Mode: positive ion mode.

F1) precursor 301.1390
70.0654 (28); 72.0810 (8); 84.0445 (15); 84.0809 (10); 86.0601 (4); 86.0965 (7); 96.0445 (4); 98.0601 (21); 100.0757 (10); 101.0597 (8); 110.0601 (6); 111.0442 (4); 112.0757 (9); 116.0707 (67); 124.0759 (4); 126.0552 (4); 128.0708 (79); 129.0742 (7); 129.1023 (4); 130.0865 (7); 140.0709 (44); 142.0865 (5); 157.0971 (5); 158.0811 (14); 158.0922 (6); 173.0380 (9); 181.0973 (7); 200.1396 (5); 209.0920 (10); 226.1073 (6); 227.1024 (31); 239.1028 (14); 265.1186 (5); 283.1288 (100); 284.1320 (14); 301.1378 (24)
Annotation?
Ion C13H21N2O6+, likely [M+H]+ of C13H20N2O6; structure open. RT 30 s.
Fragment ions: m/z 70.0654 C4H8N+; m/z 72.0810 C4H10N+; m/z 84.0445 C4H6NO+; m/z 84.0809 C5H10N+; m/z 86.0965 C5H12N+; m/z 96.0445 C5H6NO+; m/z 98.0601 C5H8NO+; m/z 100.0757 C5H10NO+; m/z 101.0597 C5H9O2+; m/z 110.0601 C6H8NO+; m/z 112.0757 C6H10NO+; m/z 116.0707 C5H10NO2+; m/z 124.0759 C7H10NO+; m/z 126.0552 C6H8NO2+; m/z 128.0708 C6H10NO2+; m/z 129.1023 C6H13N2O+; m/z 130.0865 C6H12NO2+; m/z 140.0709 C7H10NO2+; m/z 142.0865 C7H12NO2+; m/z 157.0971 C7H13N2O2+; m/z 158.0811 C7H12NO3+; m/z 181.0973 C9H13N2O2+; m/z 209.0920 C10H13N2O3+; m/z 226.1073 C11H16NO4+; m/z 227.1024 C10H15N2O4+; m/z 239.1028 C11H15N2O4+; m/z 265.1186 C13H17N2O4+; m/z 283.1288 C13H19N2O5+; m/z 301.1378 precursor

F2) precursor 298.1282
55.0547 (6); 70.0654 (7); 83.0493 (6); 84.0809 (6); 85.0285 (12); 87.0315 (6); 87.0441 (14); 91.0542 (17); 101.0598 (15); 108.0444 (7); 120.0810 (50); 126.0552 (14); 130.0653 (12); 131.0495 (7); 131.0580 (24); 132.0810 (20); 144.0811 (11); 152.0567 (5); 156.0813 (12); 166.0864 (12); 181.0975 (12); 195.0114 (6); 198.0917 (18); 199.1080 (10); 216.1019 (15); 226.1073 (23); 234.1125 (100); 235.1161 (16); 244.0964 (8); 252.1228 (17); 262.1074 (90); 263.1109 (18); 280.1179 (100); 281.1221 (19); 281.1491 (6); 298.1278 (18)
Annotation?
Ion C14H20NO6+, likely [M+H]+ of C14H19NO6; structure open. Likely class: Carboxylic acids and derivatives. RT 34 s.
Structure candidates for C14H19NO6 [M+H]+, most likely first: O=C(O)C(Cc1ccccc1)NCC1(O)OCC(O)C1O (0.24); O=C(O)C(Cc1ccccc1)NCC(=O)C(O)C(O)CO (0.19); none of these (0.57)
Fragment ions: m/z 55.0547 C4H7+; m/z 70.0654 C4H8N+; m/z 83.0493 C5H7O+; m/z 84.0809 C5H10N+; m/z 85.0285 C4H5O2+; m/z 87.0441 C4H7O2+; m/z 91.0542 C7H7+; m/z 101.0598 C5H9O2+; m/z 108.0444 C6H6NO+; m/z 120.0810 C8H10N+; m/z 126.0552 C6H8NO2+; m/z 130.0653 C9H8N+; m/z 131.0495 C9H7O+; m/z 132.0810 C9H10N+; m/z 144.0811 C10H10N+; m/z 156.0813 C11H10N+; m/z 166.0864 C9H12NO2+; m/z 198.0917 C13H12NO+; m/z 216.1019 C13H14NO2+; m/z 226.1073 C11H16NO4+; m/z 234.1125 C13H16NO3+; m/z 244.0964 C14H14NO3+; m/z 252.1228 C13H18NO4+; m/z 262.1074 C14H16NO4+; m/z 280.1179 C14H18NO5+; m/z 298.1278 precursor

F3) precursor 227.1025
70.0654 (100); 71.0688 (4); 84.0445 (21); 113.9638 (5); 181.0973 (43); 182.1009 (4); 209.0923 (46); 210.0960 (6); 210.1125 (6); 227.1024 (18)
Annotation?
Composition C10H15N2O4+; not identified further. RT 30 s.
Fragment ions: m/z 70.0654 C4H8N+; m/z 84.0445 C4H6NO+; m/z 181.0973 C9H13N2O2+; m/z 209.0923 C10H13N2O3+; m/z 227.1024 precursor

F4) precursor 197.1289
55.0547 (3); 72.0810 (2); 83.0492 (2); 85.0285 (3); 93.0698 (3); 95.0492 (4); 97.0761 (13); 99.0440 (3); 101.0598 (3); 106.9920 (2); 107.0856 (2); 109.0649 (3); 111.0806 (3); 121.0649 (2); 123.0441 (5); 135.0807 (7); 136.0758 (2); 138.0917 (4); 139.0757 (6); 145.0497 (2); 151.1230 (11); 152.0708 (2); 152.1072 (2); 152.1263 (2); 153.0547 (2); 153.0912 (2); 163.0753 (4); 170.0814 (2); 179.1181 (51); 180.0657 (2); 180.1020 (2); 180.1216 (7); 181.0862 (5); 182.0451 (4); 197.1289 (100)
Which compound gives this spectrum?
Ion formula probably C10H17N2O2+. RT 44 s.
Fragment ions: m/z 55.0547 C4H7+; m/z 72.0810 C4H10N+; m/z 85.0285 C4H5O2+; m/z 93.0698 C7H9+; m/z 95.0492 C6H7O+; m/z 97.0761 C5H9N2+; m/z 99.0440 C5H7O2+; m/z 101.0598 C5H9O2+; m/z 107.0856 C8H11+; m/z 109.0649 C7H9O+; m/z 111.0806 C7H11O+; m/z 121.0649 C8H9O+; m/z 123.0441 C7H7O2+; m/z 135.0807 C9H11O+; m/z 138.0917 C8H12NO+; m/z 139.0757 C8H11O2+; m/z 151.1230 C9H15N2+; m/z 152.0708 C8H10NO2+; m/z 179.1181 C10H15N2O+; m/z 197.1289 precursor

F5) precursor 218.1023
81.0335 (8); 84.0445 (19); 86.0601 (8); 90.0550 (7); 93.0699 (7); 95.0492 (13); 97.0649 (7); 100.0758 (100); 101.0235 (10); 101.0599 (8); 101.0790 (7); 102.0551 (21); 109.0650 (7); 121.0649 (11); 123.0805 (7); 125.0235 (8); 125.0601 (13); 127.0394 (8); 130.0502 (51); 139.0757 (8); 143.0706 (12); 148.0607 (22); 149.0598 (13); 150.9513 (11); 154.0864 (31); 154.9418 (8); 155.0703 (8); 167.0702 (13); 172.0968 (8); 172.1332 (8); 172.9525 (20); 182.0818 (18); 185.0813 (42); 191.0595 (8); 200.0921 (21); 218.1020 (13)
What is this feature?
Ion C9H16NO5+, likely [M+H]+ of C9H15NO5; structure open. RT 43 s.
Fragment ions: m/z 81.0335 C5H5O+; m/z 84.0445 C4H6NO+; m/z 86.0601 C4H8NO+; m/z 90.0550 C3H8NO2+; m/z 93.0699 C7H9+; m/z 95.0492 C6H7O+; m/z 97.0649 C6H9O+; m/z 100.0758 C5H10NO+; m/z 101.0235 C4H5O3+; m/z 101.0599 C5H9O2+; m/z 102.0551 C4H8NO2+; m/z 109.0650 C7H9O+; m/z 121.0649 C8H9O+; m/z 123.0805 C8H11O+; m/z 125.0235 C6H5O3+; m/z 125.0601 C7H9O2+; m/z 127.0394 C6H7O3+; m/z 130.0502 C5H8NO3+; m/z 139.0757 C8H11O2+; m/z 143.0706 C7H11O3+; m/z 148.0607 C5H10NO4+; m/z 154.0864 C8H12NO2+; m/z 155.0703 C8H11O3+; m/z 172.0968 C8H14NO3+; m/z 182.0818 C9H12NO3+; m/z 200.0921 C9H14NO4+; m/z 218.1020 precursor

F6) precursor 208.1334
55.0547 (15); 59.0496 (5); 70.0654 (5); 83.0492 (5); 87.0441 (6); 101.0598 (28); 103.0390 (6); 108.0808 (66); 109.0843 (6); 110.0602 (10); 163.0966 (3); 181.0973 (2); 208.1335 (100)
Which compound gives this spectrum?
Composition C12H18NO2+; not identified further. RT 34 s.
Fragment ions: m/z 55.0547 C4H7+; m/z 59.0496 C3H7O+; m/z 70.0654 C4H8N+; m/z 83.0492 C5H7O+; m/z 87.0441 C4H7O2+; m/z 101.0598 C5H9O2+; m/z 108.0808 C7H10N+; m/z 110.0602 C6H8NO+; m/z 208.1335 precursor

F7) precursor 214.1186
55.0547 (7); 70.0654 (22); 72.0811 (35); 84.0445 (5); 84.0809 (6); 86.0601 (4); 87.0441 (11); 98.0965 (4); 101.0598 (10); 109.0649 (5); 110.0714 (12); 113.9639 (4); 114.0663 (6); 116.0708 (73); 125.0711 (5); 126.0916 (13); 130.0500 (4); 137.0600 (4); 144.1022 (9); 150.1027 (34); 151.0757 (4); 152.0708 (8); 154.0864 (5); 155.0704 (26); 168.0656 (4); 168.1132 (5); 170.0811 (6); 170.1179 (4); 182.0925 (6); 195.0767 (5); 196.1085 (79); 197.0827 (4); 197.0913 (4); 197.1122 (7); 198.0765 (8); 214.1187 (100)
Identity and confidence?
Ion C9H16N3O3+, likely [M+H]+ of C9H15N3O3; structure open. RT 26 s.
Structure candidates for C9H15N3O3 [M+H]+, most likely first: CC(C)C(NC(=O)C=CC(=N)N)C(=O)O (in silico) (0.10); none of these (0.90)
Fragment ions: m/z 55.0547 C4H7+; m/z 70.0654 C4H8N+; m/z 72.0811 C4H10N+; m/z 84.0445 C4H6NO+; m/z 84.0809 C5H10N+; m/z 86.0601 C4H8NO+; m/z 87.0441 C4H7O2+; m/z 98.0965 C6H12N+; m/z 101.0598 C5H9O2+; m/z 109.0649 C7H9O+; m/z 110.0714 C5H8N3+; m/z 114.0663 C4H8N3O+; m/z 116.0708 C5H10NO2+; m/z 125.0711 C6H9N2O+; m/z 126.0916 C7H12NO+; m/z 130.0500 C5H8NO3+; m/z 137.0600 C8H9O2+; m/z 144.1022 C7H14NO2+; m/z 150.1027 C8H12N3+; m/z 152.0708 C8H10NO2+; m/z 154.0864 C8H12NO2+; m/z 155.0704 C8H11O3+; m/z 168.0656 C8H10NO3+; m/z 168.1132 C8H14N3O+; m/z 170.0811 C8H12NO3+; m/z 182.0925 C8H12N3O2+; m/z 196.1085 C9H14N3O2+; m/z 214.1187 precursor

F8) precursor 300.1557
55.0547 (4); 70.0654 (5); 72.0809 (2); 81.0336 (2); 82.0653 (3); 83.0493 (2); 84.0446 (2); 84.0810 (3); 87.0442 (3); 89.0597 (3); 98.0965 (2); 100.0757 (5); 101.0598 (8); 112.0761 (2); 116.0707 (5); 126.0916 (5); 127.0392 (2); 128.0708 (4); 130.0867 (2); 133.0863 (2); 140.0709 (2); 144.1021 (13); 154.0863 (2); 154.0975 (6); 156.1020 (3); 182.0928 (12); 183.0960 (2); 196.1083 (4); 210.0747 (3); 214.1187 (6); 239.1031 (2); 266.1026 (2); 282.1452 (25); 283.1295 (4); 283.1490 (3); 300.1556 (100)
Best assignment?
Ion formula probably C13H22N3O5+. RT 39 s.
Fragment ions: m/z 55.0547 C4H7+; m/z 70.0654 C4H8N+; m/z 72.0809 C4H10N+; m/z 81.0336 C5H5O+; m/z 82.0653 C5H8N+; m/z 83.0493 C5H7O+; m/z 84.0446 C4H6NO+; m/z 84.0810 C5H10N+; m/z 87.0442 C4H7O2+; m/z 89.0597 C4H9O2+; m/z 98.0965 C6H12N+; m/z 100.0757 C5H10NO+; m/z 101.0598 C5H9O2+; m/z 112.0761 C6H10NO+; m/z 116.0707 C5H10NO2+; m/z 126.0916 C7H12NO+; m/z 127.0392 C6H7O3+; m/z 128.0708 C6H10NO2+; m/z 130.0867 C6H12NO2+; m/z 133.0863 C6H13O3+; m/z 140.0709 C7H10NO2+; m/z 144.1021 C7H14NO2+; m/z 154.0863 C8H12NO2+; m/z 154.0975 C7H12N3O+; m/z 156.1020 C8H14NO2+; m/z 182.0928 C8H12N3O2+; m/z 196.1083 C9H14N3O2+; m/z 214.1187 C9H16N3O3+; m/z 239.1031 C11H15N2O4+; m/z 282.1452 C13H20N3O4+; m/z 283.1295 C13H19N2O5+; m/z 300.1556 precursor

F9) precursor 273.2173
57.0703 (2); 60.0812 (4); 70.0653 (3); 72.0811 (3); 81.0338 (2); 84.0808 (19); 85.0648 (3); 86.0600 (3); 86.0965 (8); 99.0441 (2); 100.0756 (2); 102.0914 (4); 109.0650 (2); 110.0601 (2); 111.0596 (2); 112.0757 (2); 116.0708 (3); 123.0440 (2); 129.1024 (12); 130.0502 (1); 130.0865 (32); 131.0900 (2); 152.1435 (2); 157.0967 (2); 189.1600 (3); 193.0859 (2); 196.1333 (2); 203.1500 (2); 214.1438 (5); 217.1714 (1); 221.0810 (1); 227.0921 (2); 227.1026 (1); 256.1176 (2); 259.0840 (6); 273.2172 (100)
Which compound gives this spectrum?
Composition C14H29N2O3+; not identified further. Likely class: Carboxylic acids and derivatives. RT 46 s.
Fragment ions: m/z 57.0703 C4H9+; m/z 60.0812 C3H10N+; m/z 70.0653 C4H8N+; m/z 72.0811 C4H10N+; m/z 81.0338 C5H5O+; m/z 84.0808 C5H10N+; m/z 85.0648 C5H9O+; m/z 86.0600 C4H8NO+; m/z 86.0965 C5H12N+; m/z 99.0441 C5H7O2+; m/z 100.0756 C5H10NO+; m/z 102.0914 C5H12NO+; m/z 109.0650 C7H9O+; m/z 110.0601 C6H8NO+; m/z 112.0757 C6H10NO+; m/z 116.0708 C5H10NO2+; m/z 123.0440 C7H7O2+; m/z 129.1024 C6H13N2O+; m/z 130.0502 C5H8NO3+; m/z 130.0865 C6H12NO2+; m/z 152.1435 C10H18N+; m/z 157.0967 C7H13N2O2+; m/z 189.1600 C9H21N2O2+; m/z 196.1333 C11H18NO2+; m/z 214.1438 C11H20NO3+; m/z 273.2172 precursor

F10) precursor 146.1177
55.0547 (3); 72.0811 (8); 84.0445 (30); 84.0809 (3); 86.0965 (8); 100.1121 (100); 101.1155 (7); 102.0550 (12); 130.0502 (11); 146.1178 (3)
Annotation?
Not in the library, but it fragments like a known compound (CCC=CCCCNC(C(=O)O)C(C)C) offset by -68.0626 = -C5H8. That gives C7H15NO2 ([M+H]+). The scaffold is a hypothesis. RT 45 s.
Fragment ions: m/z 55.0547 C4H7+; m/z 72.0811 C4H10N+; m/z 84.0809 C5H10N+; m/z 86.0965 C5H12N+; m/z 100.1121 C6H14N+; m/z 146.1178 precursor

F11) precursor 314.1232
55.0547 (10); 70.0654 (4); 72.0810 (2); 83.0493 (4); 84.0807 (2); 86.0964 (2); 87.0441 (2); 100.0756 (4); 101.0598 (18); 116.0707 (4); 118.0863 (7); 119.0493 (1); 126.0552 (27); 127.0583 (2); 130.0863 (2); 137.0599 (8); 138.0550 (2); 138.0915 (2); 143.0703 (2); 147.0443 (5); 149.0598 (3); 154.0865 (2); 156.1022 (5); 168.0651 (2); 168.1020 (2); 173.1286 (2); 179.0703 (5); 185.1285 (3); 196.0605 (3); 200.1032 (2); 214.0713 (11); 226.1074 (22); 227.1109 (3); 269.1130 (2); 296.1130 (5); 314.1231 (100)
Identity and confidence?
Composition C14H20NO7+; not identified further. RT 33 s.
Fragment ions: m/z 55.0547 C4H7+; m/z 70.0654 C4H8N+; m/z 72.0810 C4H10N+; m/z 83.0493 C5H7O+; m/z 84.0807 C5H10N+; m/z 86.0964 C5H12N+; m/z 87.0441 C4H7O2+; m/z 100.0756 C5H10NO+; m/z 101.0598 C5H9O2+; m/z 116.0707 C5H10NO2+; m/z 118.0863 C5H12NO2+; m/z 119.0493 C8H7O+; m/z 126.0552 C6H8NO2+; m/z 130.0863 C6H12NO2+; m/z 137.0599 C8H9O2+; m/z 138.0550 C7H8NO2+; m/z 138.0915 C8H12NO+; m/z 143.0703 C7H11O3+; m/z 147.0443 C9H7O2+; m/z 149.0598 C9H9O2+; m/z 154.0865 C8H12NO2+; m/z 156.1022 C8H14NO2+; m/z 168.0651 C8H10NO3+; m/z 168.1020 C9H14NO2+; m/z 179.0703 C10H11O3+; m/z 196.0605 C9H10NO4+; m/z 214.0713 C9H12NO5+; m/z 226.1074 C11H16NO4+; m/z 296.1130 C14H18NO6+; m/z 314.1231 precursor

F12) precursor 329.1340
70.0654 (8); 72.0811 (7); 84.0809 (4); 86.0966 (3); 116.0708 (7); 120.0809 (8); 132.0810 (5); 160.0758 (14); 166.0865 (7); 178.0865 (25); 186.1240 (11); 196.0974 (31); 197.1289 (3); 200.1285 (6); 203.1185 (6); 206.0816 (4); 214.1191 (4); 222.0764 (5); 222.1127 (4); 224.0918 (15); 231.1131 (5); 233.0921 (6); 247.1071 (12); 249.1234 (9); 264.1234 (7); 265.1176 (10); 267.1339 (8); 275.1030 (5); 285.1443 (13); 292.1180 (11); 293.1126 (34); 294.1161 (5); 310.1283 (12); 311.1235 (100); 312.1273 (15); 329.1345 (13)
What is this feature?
Ion C14H21N2O7+, likely [M+H]+ of C14H20N2O7; structure open. RT 35 s.
Fragment ions: m/z 70.0654 C4H8N+; m/z 72.0811 C4H10N+; m/z 84.0809 C5H10N+; m/z 116.0708 C5H10NO2+; m/z 120.0809 C8H10N+; m/z 132.0810 C9H10N+; m/z 160.0758 C10H10NO+; m/z 166.0865 C9H12NO2+; m/z 178.0865 C10H12NO2+; m/z 196.0974 C10H14NO3+; m/z 200.1285 C10H18NO3+; m/z 203.1185 C12H15N2O+; m/z 222.0764 C11H12NO4+; m/z 222.1127 C12H16NO3+; m/z 224.0918 C11H14NO4+; m/z 231.1131 C13H15N2O2+; m/z 233.0921 C12H13N2O3+; m/z 247.1071 C13H15N2O3+; m/z 249.1234 C13H17N2O3+; m/z 265.1176 C13H17N2O4+; m/z 267.1339 C13H19N2O4+; m/z 275.1030 C14H15N2O4+; m/z 285.1443 C13H21N2O5+; m/z 293.1126 C14H17N2O5+; m/z 311.1235 C14H19N2O6+; m/z 329.1345 precursor

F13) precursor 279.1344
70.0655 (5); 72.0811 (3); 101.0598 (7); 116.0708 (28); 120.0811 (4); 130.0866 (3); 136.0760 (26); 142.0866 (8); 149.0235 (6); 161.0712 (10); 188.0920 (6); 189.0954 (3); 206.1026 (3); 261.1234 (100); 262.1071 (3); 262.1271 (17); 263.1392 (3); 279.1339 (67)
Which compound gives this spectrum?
Ion C14H19N2O4+, likely [M+H]+ of C14H18N2O4; structure open. Likely class: Carboxylic acids and derivatives. RT 42 s.
Structure candidates for C14H18N2O4 [M+H]+, most likely first: tyrosyl-proline, NC(Cc1ccc(O)cc1)C(=O)N1CCCC1C(=O)O (0.30); none of these (0.70)
Fragment ions: m/z 70.0655 C4H8N+; m/z 101.0598 C5H9O2+; m/z 116.0708 C5H10NO2+; m/z 136.0760 C8H10NO+; m/z 142.0866 C7H12NO2+; m/z 149.0235 C8H5O3+; m/z 161.0712 C9H9N2O+; m/z 188.0920 C8H14NO4+; m/z 261.1234 C14H17N2O3+; m/z 279.1339 precursor

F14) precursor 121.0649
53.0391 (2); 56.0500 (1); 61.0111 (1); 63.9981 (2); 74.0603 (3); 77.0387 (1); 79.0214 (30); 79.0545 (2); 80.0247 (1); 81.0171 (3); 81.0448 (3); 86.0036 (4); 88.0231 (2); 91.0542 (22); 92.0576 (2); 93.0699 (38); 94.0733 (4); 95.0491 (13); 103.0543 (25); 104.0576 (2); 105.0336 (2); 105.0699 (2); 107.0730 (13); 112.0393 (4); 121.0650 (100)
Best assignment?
Composition C8H9O+; not identified further. RT 23 s.
Fragment ions: m/z 53.0391 C4H5+; m/z 79.0545 C6H7+; m/z 91.0542 C7H7+; m/z 93.0699 C7H9+; m/z 95.0491 C6H7O+; m/z 103.0543 C8H7+; m/z 105.0336 C7H5O+; m/z 121.0650 precursor

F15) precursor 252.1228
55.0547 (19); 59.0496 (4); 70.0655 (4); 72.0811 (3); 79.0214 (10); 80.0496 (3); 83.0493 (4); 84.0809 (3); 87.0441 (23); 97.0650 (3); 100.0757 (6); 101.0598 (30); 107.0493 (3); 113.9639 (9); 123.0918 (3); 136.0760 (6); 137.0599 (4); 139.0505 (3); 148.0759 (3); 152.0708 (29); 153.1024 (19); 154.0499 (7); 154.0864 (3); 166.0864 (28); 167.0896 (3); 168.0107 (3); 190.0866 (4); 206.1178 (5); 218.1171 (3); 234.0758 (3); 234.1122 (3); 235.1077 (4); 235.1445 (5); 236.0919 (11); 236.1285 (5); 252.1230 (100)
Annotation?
Composition C13H18NO4+; not identified further. RT 31 s.
Fragment ions: m/z 55.0547 C4H7+; m/z 59.0496 C3H7O+; m/z 70.0655 C4H8N+; m/z 72.0811 C4H10N+; m/z 80.0496 C5H6N+; m/z 83.0493 C5H7O+; m/z 84.0809 C5H10N+; m/z 87.0441 C4H7O2+; m/z 97.0650 C6H9O+; m/z 100.0757 C5H10NO+; m/z 101.0598 C5H9O2+; m/z 107.0493 C7H7O+; m/z 136.0760 C8H10NO+; m/z 137.0599 C8H9O2+; m/z 148.0759 C9H10NO+; m/z 152.0708 C8H10NO2+; m/z 154.0499 C7H8NO3+; m/z 154.0864 C8H12NO2+; m/z 166.0864 C9H12NO2+; m/z 190.0866 C11H12NO2+; m/z 206.1178 C12H16NO2+; m/z 234.1122 C13H16NO3+; m/z 236.0919 C12H14NO4+; m/z 252.1230 precursor

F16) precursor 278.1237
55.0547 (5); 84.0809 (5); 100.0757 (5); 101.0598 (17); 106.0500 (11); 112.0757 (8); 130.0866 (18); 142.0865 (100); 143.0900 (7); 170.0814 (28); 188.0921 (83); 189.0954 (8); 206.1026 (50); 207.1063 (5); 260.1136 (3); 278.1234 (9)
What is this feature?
Ion C11H20NO7+, likely [M+H]+ of C11H19NO7; structure open. RT 36 s.
Fragment ions: m/z 55.0547 C4H7+; m/z 84.0809 C5H10N+; m/z 100.0757 C5H10NO+; m/z 101.0598 C5H9O2+; m/z 106.0500 C3H8NO3+; m/z 112.0757 C6H10NO+; m/z 130.0866 C6H12NO2+; m/z 142.0865 C7H12NO2+; m/z 170.0814 C8H12NO3+; m/z 188.0921 C8H14NO4+; m/z 206.1026 C8H16NO5+; m/z 278.1234 precursor

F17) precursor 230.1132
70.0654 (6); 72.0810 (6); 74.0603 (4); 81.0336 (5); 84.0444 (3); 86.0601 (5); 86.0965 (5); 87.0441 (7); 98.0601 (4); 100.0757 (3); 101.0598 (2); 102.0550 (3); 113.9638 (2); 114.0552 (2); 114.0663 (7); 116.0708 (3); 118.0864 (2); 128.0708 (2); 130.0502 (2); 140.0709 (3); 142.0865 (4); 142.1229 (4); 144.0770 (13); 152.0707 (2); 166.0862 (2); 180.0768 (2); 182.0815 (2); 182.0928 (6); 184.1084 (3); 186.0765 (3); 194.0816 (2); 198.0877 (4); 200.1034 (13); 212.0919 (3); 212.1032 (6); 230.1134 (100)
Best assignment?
Composition C9H16N3O4+; not identified further. RT 22 s.
Fragment ions: m/z 70.0654 C4H8N+; m/z 72.0810 C4H10N+; m/z 74.0603 C3H8NO+; m/z 81.0336 C5H5O+; m/z 84.0444 C4H6NO+; m/z 86.0601 C4H8NO+; m/z 86.0965 C5H12N+; m/z 87.0441 C4H7O2+; m/z 98.0601 C5H8NO+; m/z 100.0757 C5H10NO+; m/z 101.0598 C5H9O2+; m/z 102.0550 C4H8NO2+; m/z 114.0552 C5H8NO2+; m/z 114.0663 C4H8N3O+; m/z 116.0708 C5H10NO2+; m/z 118.0864 C5H12NO2+; m/z 128.0708 C6H10NO2+; m/z 130.0502 C5H8NO3+; m/z 140.0709 C7H10NO2+; m/z 142.0865 C7H12NO2+; m/z 142.1229 C8H16NO+; m/z 144.0770 C5H10N3O2+; m/z 152.0707 C8H10NO2+; m/z 180.0768 C8H10N3O2+; m/z 182.0928 C8H12N3O2+; m/z 184.1084 C8H14N3O2+; m/z 186.0765 C8H12NO4+; m/z 198.0877 C8H12N3O3+; m/z 200.1034 C8H14N3O3+; m/z 212.1032 C9H14N3O3+; m/z 230.1134 precursor

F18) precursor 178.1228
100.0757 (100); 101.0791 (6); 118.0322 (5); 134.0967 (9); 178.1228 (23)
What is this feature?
Composition C11H16NO+; not identified further. RT 31 s.
Fragment ions: m/z 100.0757 C5H10NO+; m/z 134.0967 C9H12N+; m/z 178.1228 precursor
